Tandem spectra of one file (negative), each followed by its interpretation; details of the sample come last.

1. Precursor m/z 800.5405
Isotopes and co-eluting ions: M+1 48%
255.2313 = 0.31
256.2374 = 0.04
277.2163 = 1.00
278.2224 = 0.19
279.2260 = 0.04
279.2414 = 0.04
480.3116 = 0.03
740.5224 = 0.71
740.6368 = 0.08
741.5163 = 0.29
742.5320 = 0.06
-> C43H79NO10P-; most likely C42H78NO8P as [M+HCOO]-. No structure assigned. Class: Glycerophospholipids. RT = 240 s Collision energy 20.
Peak assignments: 255.2313 C16H31O2-; 277.2163 C18H29O2-; 740.5224 C41H75NO8P- loss of C2H4O2; 741.5163 C41H74O9P- loss of C2H5NO; 742.5320 C41H77NO8P- loss of C2H2O2

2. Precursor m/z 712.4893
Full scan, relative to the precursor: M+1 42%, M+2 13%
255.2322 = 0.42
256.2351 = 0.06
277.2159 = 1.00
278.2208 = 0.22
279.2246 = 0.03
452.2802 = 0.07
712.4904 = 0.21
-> C39H71NO8P-; most likely C39H72NO8P as [M-H]-. No structure assigned. Class: Glycerophospholipids. RT = 237 s Collision energy 20.
Peak assignments: 255.2322 C16H31O2-; 277.2159 C18H29O2-; 452.2802 C21H43NO7P-; 712.4904 precursor

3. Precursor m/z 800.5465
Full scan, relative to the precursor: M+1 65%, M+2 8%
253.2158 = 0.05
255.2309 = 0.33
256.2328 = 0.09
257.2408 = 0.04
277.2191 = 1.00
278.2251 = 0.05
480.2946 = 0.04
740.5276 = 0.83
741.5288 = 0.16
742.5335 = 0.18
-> C43H79NO10P-; most likely C42H78NO8P as [M+HCOO]-. No structure assigned. Class: Glycerophospholipids. RT = 245 s Collision energy 20.
Peak assignments: 253.2158 C16H29O2-; 255.2309 C16H31O2-; 277.2191 C18H29O2-; 740.5276 C41H75NO8P- loss of C2H4O2

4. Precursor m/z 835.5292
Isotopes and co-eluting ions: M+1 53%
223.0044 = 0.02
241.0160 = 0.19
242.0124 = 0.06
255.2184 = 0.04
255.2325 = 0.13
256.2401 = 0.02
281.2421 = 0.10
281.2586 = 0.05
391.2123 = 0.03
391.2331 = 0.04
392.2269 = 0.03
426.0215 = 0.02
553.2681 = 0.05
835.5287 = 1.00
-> C43H80O13P-; most likely C43H81O13P as [M-H]-. No structure assigned. Class: Glycerophospholipids. RT = 236 s Collision energy 20.
Peak assignments: 255.2325 C16H31O2-; 391.2331 C19H35O8-; 835.5287 precursor

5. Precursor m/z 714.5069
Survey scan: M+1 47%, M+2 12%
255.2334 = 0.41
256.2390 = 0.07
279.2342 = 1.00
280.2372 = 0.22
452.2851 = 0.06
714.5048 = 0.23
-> C39H73NO8P-; most likely C39H74NO8P as [M-H]-. No structure assigned. Class: Glycerophospholipids. RT = 250 s Collision energy 20.
Peak assignments: 255.2334 C16H31O2-; 279.2342 C18H31O2-; 714.5048 precursor

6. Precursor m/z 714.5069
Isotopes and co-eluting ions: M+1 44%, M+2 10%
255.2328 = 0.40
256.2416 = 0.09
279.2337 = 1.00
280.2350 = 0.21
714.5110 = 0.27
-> C39H73NO8P-; most likely C39H74NO8P as [M-H]-. No structure assigned. Class: Glycerophospholipids. RT = 252 s Collision energy 20.
Peak assignments: 255.2328 C16H31O2-; 279.2337 C18H31O2-; 714.5110 precursor

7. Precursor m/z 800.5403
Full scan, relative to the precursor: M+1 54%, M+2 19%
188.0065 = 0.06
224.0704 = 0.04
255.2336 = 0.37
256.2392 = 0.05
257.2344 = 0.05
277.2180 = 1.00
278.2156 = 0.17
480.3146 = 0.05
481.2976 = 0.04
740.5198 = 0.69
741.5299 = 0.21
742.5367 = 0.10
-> C43H79NO10P-; most likely C42H78NO8P as [M+HCOO]-. No structure assigned. Class: Glycerophospholipids. RT = 242 s Collision energy 20.
Peak assignments: 255.2336 C16H31O2-; 277.2180 C18H29O2-; 278.2156 C17H28NO2-; 740.5198 C41H75NO8P- loss of C2H4O2; 742.5367 C41H77NO8P- loss of C2H2O2

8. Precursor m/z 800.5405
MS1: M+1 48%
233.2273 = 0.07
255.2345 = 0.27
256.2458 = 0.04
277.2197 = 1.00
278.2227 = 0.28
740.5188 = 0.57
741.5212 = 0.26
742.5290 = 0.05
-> C43H79NO10P-; most likely C42H78NO8P as [M+HCOO]-. No structure assigned. Class: Glycerophospholipids. RT = 241 s Collision energy 20.
Peak assignments: 233.2273 C17H29-; 255.2345 C16H31O2-; 277.2197 C18H29O2-; 740.5188 C41H75NO8P- loss of C2H4O2

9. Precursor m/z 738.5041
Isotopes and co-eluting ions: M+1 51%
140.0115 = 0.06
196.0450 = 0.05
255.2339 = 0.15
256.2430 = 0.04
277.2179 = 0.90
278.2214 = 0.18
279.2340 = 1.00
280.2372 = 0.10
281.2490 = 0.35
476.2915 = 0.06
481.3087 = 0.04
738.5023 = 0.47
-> C41H73NO8P-; most likely C41H74NO8P as [M-H]-. No structure assigned. Class: Glycerophospholipids. RT = 243 s Collision energy 20.
Peak assignments: 140.0115 C2H7NO4P-; 255.2339 C16H31O2-; 277.2179 C18H29O2-; 279.2340 C18H31O2-; 281.2490 C18H33O2-; 476.2915 C27H43NO4P-; 738.5023 precursor

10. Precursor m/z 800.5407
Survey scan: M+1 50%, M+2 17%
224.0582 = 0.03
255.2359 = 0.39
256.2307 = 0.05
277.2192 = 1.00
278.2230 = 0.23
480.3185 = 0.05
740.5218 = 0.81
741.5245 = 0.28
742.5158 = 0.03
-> C43H79NO10P-; most likely C42H78NO8P as [M+HCOO]-. No structure assigned. Class: Glycerophospholipids. RT = 239 s Collision energy 20.
Peak assignments: 255.2359 C16H31O2-; 256.2307 C15H30NO2-; 277.2192 C18H29O2-; 740.5218 C41H75NO8P- loss of C2H4O2

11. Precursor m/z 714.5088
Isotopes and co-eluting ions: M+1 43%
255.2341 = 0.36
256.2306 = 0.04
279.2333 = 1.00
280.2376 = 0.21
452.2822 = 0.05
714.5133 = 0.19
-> C39H73NO8P-; most likely C39H74NO8P as [M-H]-. No structure assigned. Class: Glycerophospholipids. RT = 254 s Collision energy 20.
Peak assignments: 255.2341 C16H31O2-; 256.2306 C15H30NO2-; 279.2333 C18H31O2-; 452.2822 C21H43NO7P-; 714.5133 precursor

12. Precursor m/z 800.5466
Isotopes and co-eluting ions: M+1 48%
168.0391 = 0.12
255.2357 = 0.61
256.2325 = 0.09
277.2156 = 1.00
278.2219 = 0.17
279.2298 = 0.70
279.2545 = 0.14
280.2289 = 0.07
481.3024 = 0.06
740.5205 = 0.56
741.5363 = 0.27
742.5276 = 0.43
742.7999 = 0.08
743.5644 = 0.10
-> C43H79NO10P-; most likely C42H78NO8P as [M+HCOO]-. No structure assigned. Class: Glycerophospholipids. RT = 246 s Collision energy 20.
Peak assignments: 255.2357 C16H31O2-; 277.2156 C18H29O2-; 280.2289 C17H30NO2-; 740.5205 C41H75NO8P- loss of C2H4O2; 741.5363 C42H78O8P- loss of CHNO2

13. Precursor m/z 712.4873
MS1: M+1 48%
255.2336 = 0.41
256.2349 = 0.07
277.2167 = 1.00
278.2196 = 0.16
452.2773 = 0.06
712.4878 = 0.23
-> C39H71NO8P-; most likely C39H72NO8P as [M-H]-. No structure assigned. Class: Glycerophospholipids. RT = 238 s Collision energy 20.
Peak assignments: 255.2336 C16H31O2-; 277.2167 C18H29O2-; 452.2773 C21H43NO7P-; 712.4878 precursor

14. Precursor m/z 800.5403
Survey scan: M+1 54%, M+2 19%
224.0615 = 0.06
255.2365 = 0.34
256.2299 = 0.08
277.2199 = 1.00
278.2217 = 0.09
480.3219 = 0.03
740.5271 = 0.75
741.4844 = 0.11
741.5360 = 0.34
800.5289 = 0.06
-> C43H79NO10P-; most likely C42H78NO8P as [M+HCOO]-. No structure assigned. Class: Glycerophospholipids. RT = 243 s Collision energy 20.
Peak assignments: 256.2299 C15H30NO2-; 277.2199 C18H29O2-; 740.5271 C41H75NO8P- loss of C2H4O2; 741.5360 C42H78O8P- loss of CHNO2

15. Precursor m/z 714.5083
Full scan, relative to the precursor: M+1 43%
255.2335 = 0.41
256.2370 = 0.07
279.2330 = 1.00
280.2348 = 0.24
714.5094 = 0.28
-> C39H73NO8P-; most likely C39H74NO8P as [M-H]-. No structure assigned. Class: Glycerophospholipids. RT = 250 s Collision energy 20.
Peak assignments: 255.2335 C16H31O2-; 279.2330 C18H31O2-; 714.5094 precursor

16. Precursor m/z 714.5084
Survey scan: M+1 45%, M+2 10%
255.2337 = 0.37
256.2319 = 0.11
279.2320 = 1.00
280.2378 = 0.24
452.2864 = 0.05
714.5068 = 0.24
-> C39H73NO8P-; most likely C39H74NO8P as [M-H]-. No structure assigned. Class: Glycerophospholipids. RT = 253 s Collision energy 20.
Peak assignments: 255.2337 C16H31O2-; 279.2320 C18H31O2-; 714.5068 precursor

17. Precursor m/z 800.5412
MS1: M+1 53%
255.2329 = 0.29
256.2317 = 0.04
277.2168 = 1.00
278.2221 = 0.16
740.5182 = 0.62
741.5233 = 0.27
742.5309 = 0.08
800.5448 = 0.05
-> C43H79NO10P-; most likely C42H78NO8P as [M+HCOO]-. No structure assigned. Class: Glycerophospholipids. RT = 238 s Collision energy 20.
Peak assignments: 255.2329 C16H31O2-; 277.2168 C18H29O2-; 740.5182 C41H75NO8P- loss of C2H4O2; 742.5309 C41H77NO8P- loss of C2H2O2; 800.5448 precursor

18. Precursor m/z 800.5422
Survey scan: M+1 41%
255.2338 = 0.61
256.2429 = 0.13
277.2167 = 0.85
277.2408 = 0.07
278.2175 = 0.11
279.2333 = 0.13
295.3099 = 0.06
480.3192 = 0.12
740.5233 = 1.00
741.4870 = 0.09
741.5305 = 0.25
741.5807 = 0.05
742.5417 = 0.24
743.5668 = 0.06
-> C43H79NO10P-; most likely C42H78NO8P as [M+HCOO]-. No structure assigned. Class: Glycerophospholipids. RT = 246 s Collision energy 20.
Peak assignments: 255.2338 C16H31O2-; 277.2167 C18H29O2-; 279.2333 C18H31O2-; 740.5233 C41H75NO8P- loss of C2H4O2

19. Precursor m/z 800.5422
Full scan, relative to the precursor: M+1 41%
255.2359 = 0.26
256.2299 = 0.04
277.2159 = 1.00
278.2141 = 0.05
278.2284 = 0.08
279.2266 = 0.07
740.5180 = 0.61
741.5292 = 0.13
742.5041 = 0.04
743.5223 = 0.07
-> C43H79NO10P-; most likely C42H78NO8P as [M+HCOO]-. No structure assigned. Class: Glycerophospholipids. RT = 246 s Collision energy 20.
Peak assignments: 255.2359 C16H31O2-; 256.2299 C15H30NO2-; 277.2159 C18H29O2-; 278.2141 C17H28NO2-; 740.5180 C41H75NO8P- loss of C2H4O2; 743.5223 C41H76O9P- loss of C2H3NO

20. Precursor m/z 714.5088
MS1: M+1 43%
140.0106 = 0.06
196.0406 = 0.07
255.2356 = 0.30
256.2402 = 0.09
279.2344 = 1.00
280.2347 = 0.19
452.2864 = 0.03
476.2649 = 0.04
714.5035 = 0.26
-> C39H73NO8P-; most likely C39H74NO8P as [M-H]-. No structure assigned. Class: Glycerophospholipids. RT = 255 s Collision energy 20.
Peak assignments: 140.0106 C2H7NO4P-; 255.2356 C16H31O2-; 279.2344 C18H31O2-; 714.5035 precursor

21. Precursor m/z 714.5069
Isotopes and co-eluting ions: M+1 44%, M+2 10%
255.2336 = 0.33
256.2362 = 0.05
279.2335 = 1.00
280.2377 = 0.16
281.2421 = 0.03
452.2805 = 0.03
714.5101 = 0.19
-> C39H73NO8P-; most likely C39H74NO8P as [M-H]-. No structure assigned. Class: Glycerophospholipids. RT = 252 s Collision energy 20.
Peak assignments: 255.2336 C16H31O2-; 279.2335 C18H31O2-; 714.5101 precursor

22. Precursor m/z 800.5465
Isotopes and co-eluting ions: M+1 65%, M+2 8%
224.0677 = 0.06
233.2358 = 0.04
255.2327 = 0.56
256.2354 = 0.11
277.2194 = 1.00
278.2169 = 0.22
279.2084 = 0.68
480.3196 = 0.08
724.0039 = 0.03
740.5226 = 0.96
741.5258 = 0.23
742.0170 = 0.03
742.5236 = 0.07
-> C43H79NO10P-; most likely C42H78NO8P as [M+HCOO]-. No structure assigned. Class: Glycerophospholipids. RT = 245 s Collision energy 20.
Peak assignments: 224.0677 C7H15NO5P-; 255.2327 C16H31O2-; 277.2194 C18H29O2-; 279.2084 C14H32O3P-; 740.5226 C41H75NO8P- loss of C2H4O2

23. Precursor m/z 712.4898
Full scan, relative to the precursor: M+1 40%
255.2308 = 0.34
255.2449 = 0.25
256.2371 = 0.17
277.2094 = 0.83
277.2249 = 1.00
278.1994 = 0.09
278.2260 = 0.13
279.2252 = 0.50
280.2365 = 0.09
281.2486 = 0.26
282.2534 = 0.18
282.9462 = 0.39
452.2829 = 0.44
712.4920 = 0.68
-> C39H71NO8P-; most likely C39H72NO8P as [M-H]-. No structure assigned. Class: Glycerophospholipids. RT = 244 s Collision energy 20.
Peak assignments: 255.2308 C16H31O2-; 278.1994 C13H28NO5-; 281.2486 C18H33O2-; 452.2829 C21H43NO7P-; 712.4920 precursor

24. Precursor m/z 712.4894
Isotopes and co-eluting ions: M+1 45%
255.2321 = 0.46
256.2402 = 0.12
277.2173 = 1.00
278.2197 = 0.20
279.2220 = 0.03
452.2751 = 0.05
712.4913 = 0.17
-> C39H71NO8P-; most likely C39H72NO8P as [M-H]-. No structure assigned. Class: Glycerophospholipids. RT = 240 s Collision energy 20.
Peak assignments: 255.2321 C16H31O2-; 277.2173 C18H29O2-; 452.2751 C21H43NO7P-; 712.4913 precursor

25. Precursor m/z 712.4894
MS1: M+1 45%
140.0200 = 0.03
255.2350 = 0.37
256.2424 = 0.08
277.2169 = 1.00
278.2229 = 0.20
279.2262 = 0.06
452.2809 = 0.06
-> C39H71NO8P-; most likely C39H72NO8P as [M-H]-. No structure assigned. Class: Glycerophospholipids. RT = 241 s Collision energy 20.
Peak assignments: 255.2350 C16H31O2-; 277.2169 C18H29O2-; 452.2809 C21H43NO7P-

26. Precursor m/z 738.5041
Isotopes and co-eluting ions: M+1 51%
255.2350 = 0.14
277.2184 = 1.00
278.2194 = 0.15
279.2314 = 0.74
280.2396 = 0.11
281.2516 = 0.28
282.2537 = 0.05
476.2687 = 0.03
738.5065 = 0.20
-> C41H73NO8P-; most likely C41H74NO8P as [M-H]-. No structure assigned. Class: Glycerophospholipids. RT = 244 s Collision energy 20.
Peak assignments: 255.2350 C16H31O2-; 277.2184 C18H29O2-; 279.2314 C18H31O2-; 281.2516 C18H33O2-; 738.5065 precursor

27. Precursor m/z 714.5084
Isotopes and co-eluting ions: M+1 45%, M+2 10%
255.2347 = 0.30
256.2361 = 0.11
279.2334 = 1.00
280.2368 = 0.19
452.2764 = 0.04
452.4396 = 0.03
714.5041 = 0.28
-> C39H73NO8P-; most likely C39H74NO8P as [M-H]-. No structure assigned. Class: Glycerophospholipids. RT = 253 s Collision energy 20.
Peak assignments: 255.2347 C16H31O2-; 279.2334 C18H31O2-; 452.2764 C21H43NO7P-; 714.5041 precursor

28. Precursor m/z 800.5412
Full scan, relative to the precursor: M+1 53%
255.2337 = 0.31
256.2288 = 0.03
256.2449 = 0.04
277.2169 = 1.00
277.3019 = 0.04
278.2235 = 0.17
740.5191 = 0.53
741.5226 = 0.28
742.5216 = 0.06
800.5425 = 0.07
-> C43H79NO10P-; most likely C42H78NO8P as [M+HCOO]-. No structure assigned. Class: Glycerophospholipids. RT = 237 s Collision energy 20.
Peak assignments: 255.2337 C16H31O2-; 277.2169 C18H29O2-; 740.5191 C41H75NO8P- loss of C2H4O2; 800.5425 precursor

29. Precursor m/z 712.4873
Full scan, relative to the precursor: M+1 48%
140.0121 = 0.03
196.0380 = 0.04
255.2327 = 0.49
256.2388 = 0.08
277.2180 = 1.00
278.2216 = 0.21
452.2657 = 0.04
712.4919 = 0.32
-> C39H71NO8P-; most likely C39H72NO8P as [M-H]-. No structure assigned. Class: Glycerophospholipids. RT = 239 s Collision energy 20.
Peak assignments: 196.0380 C5H11NO5P-; 255.2327 C16H31O2-; 277.2180 C18H29O2-; 712.4919 precursor

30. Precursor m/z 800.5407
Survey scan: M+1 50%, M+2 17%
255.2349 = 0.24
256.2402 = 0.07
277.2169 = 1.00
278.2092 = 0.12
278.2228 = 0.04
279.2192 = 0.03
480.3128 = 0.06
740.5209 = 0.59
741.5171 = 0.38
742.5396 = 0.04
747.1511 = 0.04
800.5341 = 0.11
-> C43H79NO10P-; most likely C42H78NO8P as [M+HCOO]-. No structure assigned. Class: Glycerophospholipids. RT = 239 s Collision energy 20.
Peak assignments: 255.2349 C16H31O2-; 277.2169 C18H29O2-; 740.5209 C41H75NO8P- loss of C2H4O2

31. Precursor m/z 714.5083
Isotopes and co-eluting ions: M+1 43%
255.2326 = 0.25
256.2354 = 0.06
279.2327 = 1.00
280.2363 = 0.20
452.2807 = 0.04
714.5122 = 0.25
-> C39H73NO8P-; most likely C39H74NO8P as [M-H]-. No structure assigned. Class: Glycerophospholipids. RT = 249 s Collision energy 20.
Peak assignments: 255.2326 C16H31O2-; 279.2327 C18H31O2-; 452.2807 C21H43NO7P-; 714.5122 precursor

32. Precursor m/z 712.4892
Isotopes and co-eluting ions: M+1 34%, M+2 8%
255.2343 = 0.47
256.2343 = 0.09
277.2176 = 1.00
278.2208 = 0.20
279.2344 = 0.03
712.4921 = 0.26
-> C39H71NO8P-; most likely C39H72NO8P as [M-H]-. No structure assigned. Class: Glycerophospholipids. RT = 236 s Collision energy 20.
Peak assignments: 255.2343 C16H31O2-; 277.2176 C18H29O2-; 712.4921 precursor

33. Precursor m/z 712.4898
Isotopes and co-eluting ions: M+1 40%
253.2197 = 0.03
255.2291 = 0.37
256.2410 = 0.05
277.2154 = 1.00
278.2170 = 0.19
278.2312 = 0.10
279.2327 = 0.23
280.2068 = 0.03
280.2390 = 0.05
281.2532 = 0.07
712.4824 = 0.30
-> C39H71NO8P-; most likely C39H72NO8P as [M-H]-. No structure assigned. Class: Glycerophospholipids. RT = 242 s Collision energy 20.
Peak assignments: 277.2154 C18H29O2-; 278.2312 C14H32NO4-; 279.2327 C18H31O2-

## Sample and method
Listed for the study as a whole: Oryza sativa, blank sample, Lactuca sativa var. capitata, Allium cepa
MS platform: Waters Xevo G2 Q-Tof
This injection: tissue: fruit storage parenchyma(fruit flesh); organism: Cucurbita maxima
Title: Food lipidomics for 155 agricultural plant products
